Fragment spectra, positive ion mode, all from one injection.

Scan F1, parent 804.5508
86.0972	114	C5H12N+
146.9817	856	C2H5NaO4P+
164.9922	45	C2H7NaO5P+
184.0739	999
313.2757	142	C22H35N+•
389.2462	70
465.2405	59	C25H38O6P+
599.5031	308	C39H67O4+
600.5041	148
601.5076	74
619.4755	84
621.4880	899	C41H65O4+ (C3H15NNaO4P lost)
622.4882	413
623.4940	57
647.5002	50
661.4303	46
661.6121	73
662.6159	50
738.5498	821
739.5514	348
740.5496	78
745.4783	657	C41H71NaO8P+ (C3H9N lost)
746.4790	282
747.4802	75
760.5372	48
802.5391	71
802.6182	44
804.5520	873	precursor
Annotation: Ion formula C44H80NNaO8P+; adduct and structure open. Likely class: Glycerophospholipids. Confidence 0.98. Retention 10.2 min.

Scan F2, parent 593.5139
81.0700	42	C6H9+
85.1010	47	C6H13+
95.0846	53	C7H11+
97.1016	52	C7H13+
109.1008	89	C8H13+
111.1164	40	C8H15+
119.0849	50	C9H11+
121.1014	40	C9H13+
123.1154	81
137.1323	49	C10H17+
161.1310	50
239.2381	96
240.2422	41
245.2275	81
257.2462	52
263.2374	136	C18H31O+
264.2394	51
310.3094	81
313.2740	999	C19H37O3+
314.2777	250
337.2737	748	C21H37O3+
338.2762	215
575.5020	282	C37H67O4+ (H2O lost)
576.5048	143
577.5038	66
590.4268	54
591.3727	43
591.4140	65
Annotation: Ion C37H69O5+, likely [M+H]+ of C37H68O5; structure open. Confidence 0.99. Retention 11.2 min.

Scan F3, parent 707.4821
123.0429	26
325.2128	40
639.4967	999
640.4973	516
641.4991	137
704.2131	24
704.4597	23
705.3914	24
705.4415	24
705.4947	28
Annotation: No annotation. Retention 11.7 min.

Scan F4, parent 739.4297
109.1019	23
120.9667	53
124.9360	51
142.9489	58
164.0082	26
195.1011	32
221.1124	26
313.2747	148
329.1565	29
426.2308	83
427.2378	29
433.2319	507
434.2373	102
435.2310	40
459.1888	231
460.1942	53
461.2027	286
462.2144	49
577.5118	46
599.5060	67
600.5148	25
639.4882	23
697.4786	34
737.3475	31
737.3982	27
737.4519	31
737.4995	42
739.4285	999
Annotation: Unassigned. Retention 12.0 min.

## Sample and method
Source given for the study: food metagenome
Mass spectrometer: maXis
Preparation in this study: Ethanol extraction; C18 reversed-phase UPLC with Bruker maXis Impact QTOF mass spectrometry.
Method: C18 RP-UPLC, Bruker maXis Impact QTOF
Extract: ethanol
Material: food
Project: ONR - Human Diet - QTOF
